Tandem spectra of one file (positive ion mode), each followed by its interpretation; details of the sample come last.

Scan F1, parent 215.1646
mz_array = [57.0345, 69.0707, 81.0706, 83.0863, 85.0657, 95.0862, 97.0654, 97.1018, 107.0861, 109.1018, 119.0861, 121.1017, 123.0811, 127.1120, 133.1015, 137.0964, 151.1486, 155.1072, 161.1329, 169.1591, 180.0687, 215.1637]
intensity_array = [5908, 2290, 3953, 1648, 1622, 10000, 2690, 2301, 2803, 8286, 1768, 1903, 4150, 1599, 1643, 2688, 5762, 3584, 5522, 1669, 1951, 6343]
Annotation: No confident match or formula. Elutes at 901 s.

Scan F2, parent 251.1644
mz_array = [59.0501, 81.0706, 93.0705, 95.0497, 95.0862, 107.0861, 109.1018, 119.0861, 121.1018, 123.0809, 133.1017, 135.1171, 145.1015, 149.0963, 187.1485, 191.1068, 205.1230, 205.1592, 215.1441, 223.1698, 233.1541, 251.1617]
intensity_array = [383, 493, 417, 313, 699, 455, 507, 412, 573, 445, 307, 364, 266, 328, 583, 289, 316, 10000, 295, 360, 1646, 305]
ann = ["", "C6H9+", "C7H9+", "", "C7H11+", "C8H11+", "C8H13+", "C9H11+", "C9H13+", "C8H11O+", "", "", "", "", "C14H19+", "", "", "C14H21O+", "", "", "C15H21O2+", ""]
Annotation: Composition C15H23O3+; not identified further. Elutes at 901 s.

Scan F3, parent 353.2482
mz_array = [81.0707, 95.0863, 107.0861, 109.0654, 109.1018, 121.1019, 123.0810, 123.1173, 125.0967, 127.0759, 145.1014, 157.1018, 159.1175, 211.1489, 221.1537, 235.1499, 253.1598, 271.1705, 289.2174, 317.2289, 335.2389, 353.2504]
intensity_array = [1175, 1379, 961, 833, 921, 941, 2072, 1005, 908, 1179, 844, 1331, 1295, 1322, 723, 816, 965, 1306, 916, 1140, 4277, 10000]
ann = ["C6H9+", "C7H11+", "C8H11+", "C7H9O+", "C8H13+", "C9H13+", "C8H11O+", "C9H15+", "C8H13O+", "C7H11O2+", "C11H13+", "C12H13+", "C12H15+", "C16H19+", "C14H21O2+", "C18H19+", "C18H21O+", "C18H23O2+", "C19H29O2+", "C24H29+", "C24H31O+", "C24H33O2+ (precursor)"]
Annotation: Composition C24H33O2+; not identified further. Possibly formed in the source. Elutes at 902 s.

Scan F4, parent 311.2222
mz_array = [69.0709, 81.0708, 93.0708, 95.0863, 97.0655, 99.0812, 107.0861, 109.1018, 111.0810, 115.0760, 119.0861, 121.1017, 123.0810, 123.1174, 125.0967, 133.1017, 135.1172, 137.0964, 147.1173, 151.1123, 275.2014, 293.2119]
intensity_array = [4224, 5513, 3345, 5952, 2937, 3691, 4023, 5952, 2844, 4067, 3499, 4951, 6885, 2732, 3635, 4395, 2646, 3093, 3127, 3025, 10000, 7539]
ann = ["C5H9+", "C6H9+", "C7H9+", "C7H11+", "C6H9O+", "C6H11O+", "C8H11+", "C8H13+", "C7H11O+", "C6H11O2+", "C9H11+", "C9H13+", "C8H11O+", "C9H15+", "C8H13O+", "C10H13+", "C10H15+", "C9H13O+", "C11H15+", "C10H15O+", "C18H27O2+", "C18H29O3+"]
Annotation: Composition C18H31O4+; not identified further. Elutes at 902 s.

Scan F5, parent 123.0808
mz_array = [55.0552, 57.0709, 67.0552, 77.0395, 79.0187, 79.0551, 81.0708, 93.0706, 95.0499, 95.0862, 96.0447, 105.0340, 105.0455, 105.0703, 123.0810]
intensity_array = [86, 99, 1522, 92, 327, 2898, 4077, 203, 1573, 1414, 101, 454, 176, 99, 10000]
ann = ["", "", "C5H7+", "", "C5H3O+", "C6H7+", "C6H9+", "C7H9+", "C6H7O+", "C7H11+", "", "", "", "", "C8H11O+ (precursor)"]
Annotation: Composition C8H11O+; not identified further. Elutes at 903 s.

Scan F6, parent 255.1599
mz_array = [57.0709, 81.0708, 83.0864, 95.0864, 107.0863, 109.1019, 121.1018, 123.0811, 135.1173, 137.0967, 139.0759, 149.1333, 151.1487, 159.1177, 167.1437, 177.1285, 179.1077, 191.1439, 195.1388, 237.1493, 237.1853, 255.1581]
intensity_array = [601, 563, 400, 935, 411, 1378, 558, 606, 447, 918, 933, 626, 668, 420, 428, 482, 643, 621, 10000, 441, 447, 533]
ann = ["C4H9+", "C6H9+", "", "C7H11+", "C8H11+", "C8H13+", "C9H13+", "C8H11O+", "C10H15+", "C9H13O+", "C8H11O2+", "C11H17+", "C11H19+", "C12H15+", "C11H19O+", "C12H17O+", "C11H15O2+", "C13H19O+", "C12H19O2+", "C14H21O3+", "", "C14H23O4+ (precursor)"]
Annotation: Composition C14H23O4+; not identified further. Elutes at 904 s.

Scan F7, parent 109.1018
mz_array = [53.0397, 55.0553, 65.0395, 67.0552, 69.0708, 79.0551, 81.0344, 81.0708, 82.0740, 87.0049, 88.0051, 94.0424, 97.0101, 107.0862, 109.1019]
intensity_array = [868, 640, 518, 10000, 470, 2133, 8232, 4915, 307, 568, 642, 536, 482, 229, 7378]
ann = ["C4H5+", "C4H7+", "C5H5+", "C5H7+", "C5H9+", "C6H7+", "", "C6H9+", "", "", "", "", "", "", "C8H13+ (precursor)"]
Annotation: Composition C8H13+; not identified further. Elutes at 904 s.

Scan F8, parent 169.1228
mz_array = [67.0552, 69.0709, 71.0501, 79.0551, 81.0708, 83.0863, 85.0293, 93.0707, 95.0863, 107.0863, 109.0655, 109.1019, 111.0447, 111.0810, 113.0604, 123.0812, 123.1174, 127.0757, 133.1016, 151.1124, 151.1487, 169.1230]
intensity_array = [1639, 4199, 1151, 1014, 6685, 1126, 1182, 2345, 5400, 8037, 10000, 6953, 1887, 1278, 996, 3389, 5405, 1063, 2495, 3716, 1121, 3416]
ann = ["C5H7+", "C5H9+", "C4H7O+", "C6H7+", "C6H9+", "C6H11+", "C4H5O2+", "C7H9+", "C7H11+", "C8H11+", "C7H9O+", "C8H13+", "C6H7O2+", "C7H11O+", "C6H9O2+", "C8H11O+", "C9H15+", "C7H11O2+", "C10H13+", "C10H15O+", "", "C10H17O2+ (precursor)"]
Annotation: Composition C10H17O2+; not identified further. Elutes at 904 s.

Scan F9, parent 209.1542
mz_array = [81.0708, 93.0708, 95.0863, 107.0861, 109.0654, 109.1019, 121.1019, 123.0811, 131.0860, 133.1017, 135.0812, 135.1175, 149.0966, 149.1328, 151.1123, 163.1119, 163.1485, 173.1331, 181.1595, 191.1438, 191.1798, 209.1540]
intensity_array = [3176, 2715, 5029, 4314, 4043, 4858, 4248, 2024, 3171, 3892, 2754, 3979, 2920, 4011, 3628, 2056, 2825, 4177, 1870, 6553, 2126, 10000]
ann = ["C6H9+", "C7H9+", "C7H11+", "C8H11+", "C7H9O+", "C8H13+", "C9H13+", "C8H11O+", "C10H11+", "C10H13+", "C9H11O+", "C10H15+", "C10H13O+", "C11H17+", "C10H15O+", "C11H15O+", "C12H19+", "C13H17+", "C12H21O+", "C13H19O+", "", "C13H21O2+ (precursor)"]
Annotation: Composition C13H21O2+; not identified further. Elutes at 904 s.

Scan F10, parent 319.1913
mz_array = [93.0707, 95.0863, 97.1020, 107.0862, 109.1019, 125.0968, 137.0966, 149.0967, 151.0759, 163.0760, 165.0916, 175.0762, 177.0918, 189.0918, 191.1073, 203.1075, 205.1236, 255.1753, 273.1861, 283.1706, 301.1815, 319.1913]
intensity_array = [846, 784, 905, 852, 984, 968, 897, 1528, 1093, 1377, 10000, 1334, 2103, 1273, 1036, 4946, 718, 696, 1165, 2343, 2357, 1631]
ann = ["C7H9+", "C7H11+", "C7H13+", "C8H11+", "C8H13+", "C8H13O+", "C9H13O+", "C10H13O+", "C9H11O2+", "C10H11O2+", "C10H13O2+", "C11H11O2+", "C11H13O2+", "C12H13O2+", "C12H15O2+", "C13H15O2+", "C13H17O2+", "C18H23O+", "C18H25O2+", "C19H23O2+", "C19H25O3+", "C19H27O4+ (precursor)"]
Annotation: Composition C19H27O4+; not identified further. Elutes at 905 s.

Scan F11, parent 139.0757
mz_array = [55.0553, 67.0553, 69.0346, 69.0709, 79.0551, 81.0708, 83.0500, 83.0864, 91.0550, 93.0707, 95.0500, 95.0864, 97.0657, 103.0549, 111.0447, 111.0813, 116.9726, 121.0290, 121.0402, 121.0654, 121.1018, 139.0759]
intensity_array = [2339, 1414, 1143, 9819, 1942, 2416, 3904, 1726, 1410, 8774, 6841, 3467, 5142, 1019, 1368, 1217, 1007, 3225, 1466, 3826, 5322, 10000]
ann = ["C4H7+", "C5H7+", "C4H5O+", "C5H9+", "C6H7+", "C6H9+", "C5H7O+", "C6H11+", "C7H7+", "C7H9+", "C6H7O+", "C7H11+", "C6H9O+", "C8H7+", "C6H7O2+", "C7H11O+", "", "", "", "C8H9O+", "", "C8H11O2+ (precursor)"]
Annotation: Composition C8H11O2+; not identified further. Elutes at 905 s.

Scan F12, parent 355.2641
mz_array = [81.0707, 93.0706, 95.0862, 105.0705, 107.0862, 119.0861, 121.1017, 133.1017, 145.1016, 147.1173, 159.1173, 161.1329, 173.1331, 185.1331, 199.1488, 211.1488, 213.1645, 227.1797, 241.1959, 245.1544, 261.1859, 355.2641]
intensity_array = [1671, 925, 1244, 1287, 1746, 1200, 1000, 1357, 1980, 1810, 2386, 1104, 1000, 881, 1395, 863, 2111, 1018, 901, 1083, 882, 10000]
ann = ["C6H9+", "C7H9+", "C7H11+", "C8H9+", "C8H11+", "C9H11+", "C9H13+", "C10H13+", "C11H13+", "C11H15+", "C12H15+", "C12H17+", "C13H17+", "C14H17+", "C15H19+", "C16H19+", "C16H21+", "C17H23+", "C18H25+", "C16H21O2+", "C17H25O2+", "C24H35O2+ (precursor)"]
Annotation: Composition C24H35O2+; not identified further. Class: Steroids and steroid derivatives. Elutes at 906 s.

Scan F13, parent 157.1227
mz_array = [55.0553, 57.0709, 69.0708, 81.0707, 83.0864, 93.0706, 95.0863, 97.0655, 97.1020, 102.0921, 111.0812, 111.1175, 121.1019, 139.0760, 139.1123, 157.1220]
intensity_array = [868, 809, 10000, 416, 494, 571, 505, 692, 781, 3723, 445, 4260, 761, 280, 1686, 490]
ann = ["C4H7+", "C4H9+", "C5H9+", "C6H9+", "C6H11+", "C7H9+", "C7H11+", "C6H9O+", "C7H13+", "", "C7H11O+", "C8H15+", "C9H13+", "", "C9H15O+", "C9H17O2+ (precursor)"]
Annotation: C9H17O2+; most likely C9H16O2 as [M+H]+. No structure assigned. Class: Lactones. Elutes at 906 s.
Candidates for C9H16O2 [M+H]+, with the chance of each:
- Delta-nonalactone, CCCCC1CCCC(=O)O1 (0.05)
- 5-butan-2-yl-3-methyloxolan-2-one, CCC(C)C1CC(C)C(=O)O1 (0.04)
- 3-methyl-6-propyloxan-2-one, CCCC1CCC(C)C(=O)O1 (0.04)
- 7-ethyl-3-methyloxepan-2-one, CCC1CCCC(C)C(=O)O1 (0.04)
- other (0.83)

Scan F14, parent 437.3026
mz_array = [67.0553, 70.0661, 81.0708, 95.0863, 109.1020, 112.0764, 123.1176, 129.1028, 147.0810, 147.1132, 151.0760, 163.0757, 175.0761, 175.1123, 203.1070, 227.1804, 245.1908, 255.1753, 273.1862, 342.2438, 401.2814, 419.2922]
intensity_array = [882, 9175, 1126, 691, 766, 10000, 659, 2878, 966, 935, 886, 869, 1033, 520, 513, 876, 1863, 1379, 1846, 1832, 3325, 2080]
ann = ["C5H7+", "C4H8N+", "C6H9+", "C7H11+", "C8H13+", "C6H10NO+", "C9H15+", "C6H13N2O+", "C10H11O+", "C6H15N2O2+", "C9H11O2+", "C10H11O2+", "C11H11O2+", "C12H15O+", "C13H15O2+", "C17H23+", "C17H25O+", "", "C18H25O2+", "C22H32NO2+", "C24H37N2O3+", "C24H39N2O4+"]
Annotation: Best ion formula, uncertain: C24H41N2O5+. Elutes at 906 s.

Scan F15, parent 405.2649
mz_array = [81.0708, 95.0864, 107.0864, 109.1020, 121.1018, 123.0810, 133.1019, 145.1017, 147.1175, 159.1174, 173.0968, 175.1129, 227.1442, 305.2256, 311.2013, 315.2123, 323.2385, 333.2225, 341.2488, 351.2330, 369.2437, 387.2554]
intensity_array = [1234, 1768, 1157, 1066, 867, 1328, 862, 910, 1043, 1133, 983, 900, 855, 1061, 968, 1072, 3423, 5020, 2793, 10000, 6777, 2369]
ann = ["C6H9+", "C7H11+", "C8H11+", "C8H13+", "C9H13+", "C8H11O+", "C10H13+", "C11H13+", "C11H15+", "C12H15+", "C12H13O+", "C12H15O+", "C16H19O+", "", "C21H27O2+", "C24H27+", "C23H31O+", "C24H29O+", "C23H33O2+", "C24H31O2+", "C24H33O3+", "C24H35O4+"]
Annotation: C24H37O5+; most likely C24H36O5 as [M+H]+. No structure assigned. Class: Steroids and steroid derivatives. Elutes at 907 s.
Candidates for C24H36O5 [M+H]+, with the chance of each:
- 12alpha-hydroxy-3,7-diketocholanic acid, CC(CCC(=O)O)C1CCC2C3C(=O)CC4CC(=O)CCC4(C)C3CC(O)C12C (0.15)
- 3alpha,12alpha-Dihydroxy-6-oxo-5beta-chol-7-en-24-oic Acid, CC(CCC(=O)O)C1CCC2C3=CC(=O)C4CC(O)CCC4(C)C3CC(O)C21C (0.09)
- 6,7-diketolithocholic acid, CC(CCC(=O)O)C1CCC2C3C(=O)C(=O)C4CC(O)CCC4(C)C3CCC12C (0.04)
- 3alpha-Hydroxy-1,7-dioxo-5beta-cholan-24-oic Acid, CC(CCC(=O)O)C1CCC2C3C(=O)CC4CC(O)CC(=O)C4(C)C3CCC12C (0.04)
- 2beta,3beta-Dihydroxy-6-oxo-5alpha-chol-7-en-24-oic acid, CC(CCC(=O)O)C1CCC2C3=CC(=O)C4CC(O)C(O)CC4(C)C3CCC21C (0.03)
- other (0.65)

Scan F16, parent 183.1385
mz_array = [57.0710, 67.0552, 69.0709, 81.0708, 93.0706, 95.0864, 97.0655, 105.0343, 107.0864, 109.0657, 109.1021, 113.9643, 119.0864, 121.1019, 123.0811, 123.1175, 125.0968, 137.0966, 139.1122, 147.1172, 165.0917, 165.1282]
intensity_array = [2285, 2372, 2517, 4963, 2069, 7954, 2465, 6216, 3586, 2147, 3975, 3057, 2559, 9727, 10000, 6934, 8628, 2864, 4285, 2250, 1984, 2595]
ann = ["C4H9+", "C5H7+", "C5H9+", "C6H9+", "C7H9+", "C7H11+", "C6H9O+", "", "C8H11+", "C7H9O+", "C8H13+", "", "C9H11+", "C9H13+", "C8H11O+", "C9H15+", "C8H13O+", "C9H13O+", "C9H15O+", "C11H15+", "", "C11H17O+"]
Annotation: C11H19O2+; most likely C11H18O2 as [M+H]+. No structure assigned. Elutes at 907 s.

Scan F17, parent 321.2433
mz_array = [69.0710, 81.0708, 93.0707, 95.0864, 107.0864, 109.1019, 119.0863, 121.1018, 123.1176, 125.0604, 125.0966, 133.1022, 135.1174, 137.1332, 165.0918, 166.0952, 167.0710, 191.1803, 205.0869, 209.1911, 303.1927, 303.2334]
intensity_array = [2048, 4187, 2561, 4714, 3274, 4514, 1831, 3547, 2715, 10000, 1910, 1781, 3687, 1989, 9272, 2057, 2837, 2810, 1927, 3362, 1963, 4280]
ann = ["C5H9+", "C6H9+", "C7H9+", "C7H11+", "C8H11+", "C8H13+", "C9H11+", "C9H13+", "C9H15+", "C7H9O2+", "C8H13O+", "C10H13+", "C10H15+", "C10H17+", "C10H13O2+", "", "C9H11O3+", "C14H23+", "", "C14H25O+", "", "C20H31O2+"]
Annotation: Composition C20H33O3+; not identified further. Elutes at 907 s.

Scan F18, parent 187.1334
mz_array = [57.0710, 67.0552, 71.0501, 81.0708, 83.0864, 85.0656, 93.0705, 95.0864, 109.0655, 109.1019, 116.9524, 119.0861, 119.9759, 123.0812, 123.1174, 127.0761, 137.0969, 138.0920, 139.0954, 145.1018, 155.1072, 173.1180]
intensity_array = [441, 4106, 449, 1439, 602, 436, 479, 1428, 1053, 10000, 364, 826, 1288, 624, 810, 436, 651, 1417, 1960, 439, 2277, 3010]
ann = ["C4H9+", "C5H7+", "C4H7O+", "C6H9+", "C6H11+", "C5H9O+", "C7H9+", "C7H11+", "C7H9O+", "C8H13+", "", "C9H11+", "", "C8H11O+", "C9H15+", "C7H11O2+", "C9H13O+", "", "", "", "C9H15O2+", "C9H17O3+"]
Annotation: C10H19O3+; most likely C10H18O3 as [M+H]+. No structure assigned. Elutes at 907 s.
Candidates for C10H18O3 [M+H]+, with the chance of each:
- Methyl 9-oxononanoate, COC(=O)CCCCCCCC=O (0.33)
- other (0.67)

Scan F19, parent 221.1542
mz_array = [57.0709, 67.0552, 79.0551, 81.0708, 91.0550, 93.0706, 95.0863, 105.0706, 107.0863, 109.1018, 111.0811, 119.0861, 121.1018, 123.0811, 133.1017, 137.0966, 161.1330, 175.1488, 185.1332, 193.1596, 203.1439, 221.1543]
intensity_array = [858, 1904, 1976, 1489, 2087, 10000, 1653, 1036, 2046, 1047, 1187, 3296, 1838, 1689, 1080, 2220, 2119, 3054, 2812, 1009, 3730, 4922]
ann = ["C4H9+", "C5H7+", "C6H7+", "C6H9+", "C7H7+", "C7H9+", "C7H11+", "C8H9+", "C8H11+", "C8H13+", "C7H11O+", "C9H11+", "C9H13+", "C8H11O+", "C10H13+", "C9H13O+", "C12H17+", "C13H19+", "C14H17+", "C13H21O+", "C14H19O+", "C14H21O2+ (precursor)"]
Annotation: Composition C14H21O2+; not identified further. Elutes at 908 s.

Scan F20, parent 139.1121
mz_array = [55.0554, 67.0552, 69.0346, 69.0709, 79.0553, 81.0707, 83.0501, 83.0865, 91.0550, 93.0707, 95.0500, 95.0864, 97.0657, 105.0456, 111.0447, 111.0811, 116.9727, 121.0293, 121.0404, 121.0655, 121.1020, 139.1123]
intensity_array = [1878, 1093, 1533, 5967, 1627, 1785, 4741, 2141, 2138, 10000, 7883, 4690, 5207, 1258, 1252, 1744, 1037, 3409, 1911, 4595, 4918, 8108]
ann = ["C4H7+", "C5H7+", "C4H5O+", "C5H9+", "C6H7+", "C6H9+", "C5H7O+", "C6H11+", "C7H7+", "C7H9+", "C6H7O+", "C7H11+", "C6H9O+", "", "", "C7H11O+", "", "", "", "", "C9H13+", "C9H15O+ (precursor)"]
Annotation: Composition C9H15O+; not identified further. Elutes at 908 s.

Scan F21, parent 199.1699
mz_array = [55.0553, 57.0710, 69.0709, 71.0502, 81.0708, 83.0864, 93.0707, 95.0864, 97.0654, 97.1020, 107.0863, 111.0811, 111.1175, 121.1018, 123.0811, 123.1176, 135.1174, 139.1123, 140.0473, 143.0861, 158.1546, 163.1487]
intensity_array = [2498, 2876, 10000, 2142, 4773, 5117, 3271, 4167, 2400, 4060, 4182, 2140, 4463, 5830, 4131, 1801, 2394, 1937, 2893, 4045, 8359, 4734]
ann = ["C4H7+", "C4H9+", "C5H9+", "C4H7O+", "C6H9+", "C6H11+", "C7H9+", "C7H11+", "C6H9O+", "C7H13+", "C8H11+", "C7H11O+", "C8H15+", "C9H13+", "", "C9H15+", "C10H15+", "C9H15O+", "", "", "", "C12H19+"]
Annotation: C12H23O2+; most likely C12H22O2 as [M+H]+. No structure assigned. Elutes at 908 s.
Candidates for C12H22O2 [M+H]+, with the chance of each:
- 5-Dodecanolide, CCCCCCCC1CCCC(=O)O1 (0.20)
- 2-Octenyl butyrate, CCCCCC=CCOC(=O)CCC (0.07)
- Allyl nonanoate, C=CCOC(=O)CCCCCCCC (0.07)
- dec-9-en-2-yl acetate, C=CCCCCCCC(C)OC(C)=O (0.04)
- other (0.62)

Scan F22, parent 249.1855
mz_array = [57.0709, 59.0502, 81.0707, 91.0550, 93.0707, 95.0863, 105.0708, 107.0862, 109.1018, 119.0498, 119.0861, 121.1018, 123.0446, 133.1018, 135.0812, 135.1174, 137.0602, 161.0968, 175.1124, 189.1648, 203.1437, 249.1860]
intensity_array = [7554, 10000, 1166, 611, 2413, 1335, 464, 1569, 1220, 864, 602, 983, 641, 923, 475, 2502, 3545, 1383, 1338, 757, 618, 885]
ann = ["C4H9+", "C3H7O+", "C6H9+", "C7H7+", "C7H9+", "C7H11+", "C8H9+", "C8H11+", "C8H13+", "C8H7O+", "C9H11+", "C9H13+", "C7H7O2+", "C10H13+", "C9H11O+", "C10H15+", "C8H9O2+", "C11H13O+", "C12H15O+", "C14H21+", "C14H19O+", "C16H25O2+ (precursor)"]
Annotation: Composition C16H25O2+; not identified further. Elutes at 908 s.

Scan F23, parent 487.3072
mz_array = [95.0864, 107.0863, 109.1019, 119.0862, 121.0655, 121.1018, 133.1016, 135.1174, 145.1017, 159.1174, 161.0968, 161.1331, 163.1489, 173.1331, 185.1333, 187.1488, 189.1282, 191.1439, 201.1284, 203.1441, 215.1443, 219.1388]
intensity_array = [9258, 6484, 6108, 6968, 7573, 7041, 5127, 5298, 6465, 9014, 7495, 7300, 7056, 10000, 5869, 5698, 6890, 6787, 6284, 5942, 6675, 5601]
ann = ["C7H11+", "C8H11+", "C8H13+", "C9H11+", "C8H9O+", "C9H13+", "C10H13+", "C10H15+", "C11H13+", "C12H15+", "C11H13O+", "C12H17+", "C12H19+", "C13H17+", "C14H17+", "C14H19+", "C13H17O+", "C13H19O+", "C14H17O+", "C14H19O+", "C15H19O+", "C14H19O2+"]
Annotation: Composition C29H43O6+; not identified further. Elutes at 908 s.

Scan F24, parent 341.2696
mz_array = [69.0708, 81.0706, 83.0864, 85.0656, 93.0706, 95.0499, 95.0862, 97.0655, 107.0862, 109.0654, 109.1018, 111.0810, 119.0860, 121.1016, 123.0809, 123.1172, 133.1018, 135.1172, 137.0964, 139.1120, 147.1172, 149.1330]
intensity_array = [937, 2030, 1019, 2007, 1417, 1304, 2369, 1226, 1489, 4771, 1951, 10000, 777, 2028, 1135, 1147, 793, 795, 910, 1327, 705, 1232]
ann = ["C5H9+", "C6H9+", "C6H11+", "C5H9O+", "C7H9+", "C6H7O+", "C7H11+", "C6H9O+", "C8H11+", "C7H9O+", "C8H13+", "C7H11O+", "C9H11+", "C9H13+", "C8H11O+", "C9H15+", "C10H13+", "C10H15+", "C9H13O+", "C9H15O+", "C11H15+", "C11H17+"]
Annotation: Composition C20H37O4+; not identified further. Elutes at 909 s.

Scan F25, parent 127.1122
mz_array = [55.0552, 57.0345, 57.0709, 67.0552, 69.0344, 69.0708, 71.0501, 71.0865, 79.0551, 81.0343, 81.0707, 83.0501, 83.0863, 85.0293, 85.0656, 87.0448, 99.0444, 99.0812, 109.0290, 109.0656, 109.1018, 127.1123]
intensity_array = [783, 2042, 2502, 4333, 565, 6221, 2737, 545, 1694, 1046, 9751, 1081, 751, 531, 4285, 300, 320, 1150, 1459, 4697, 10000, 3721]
ann = ["C4H7+", "C3H5O+", "C4H9+", "C5H7+", "C4H5O+", "C5H9+", "C4H7O+", "C5H11+", "C6H7+", "", "C6H9+", "C5H7O+", "C6H11+", "", "C5H9O+", "", "", "C6H11O+", "", "", "C8H13+", "C8H15O+ (precursor)"]
Annotation: Composition C8H15O+; not identified further. Elutes at 909 s.

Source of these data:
Species: Mus musculus
Acquired on: Q-Exactive
Study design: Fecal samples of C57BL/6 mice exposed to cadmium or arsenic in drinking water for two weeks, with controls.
Sample: time: 2 weeks exposure; strain: C57BL/6; material: feces; method: nanoLC Q-Exactive positive DDA; medium: drinking water
Title: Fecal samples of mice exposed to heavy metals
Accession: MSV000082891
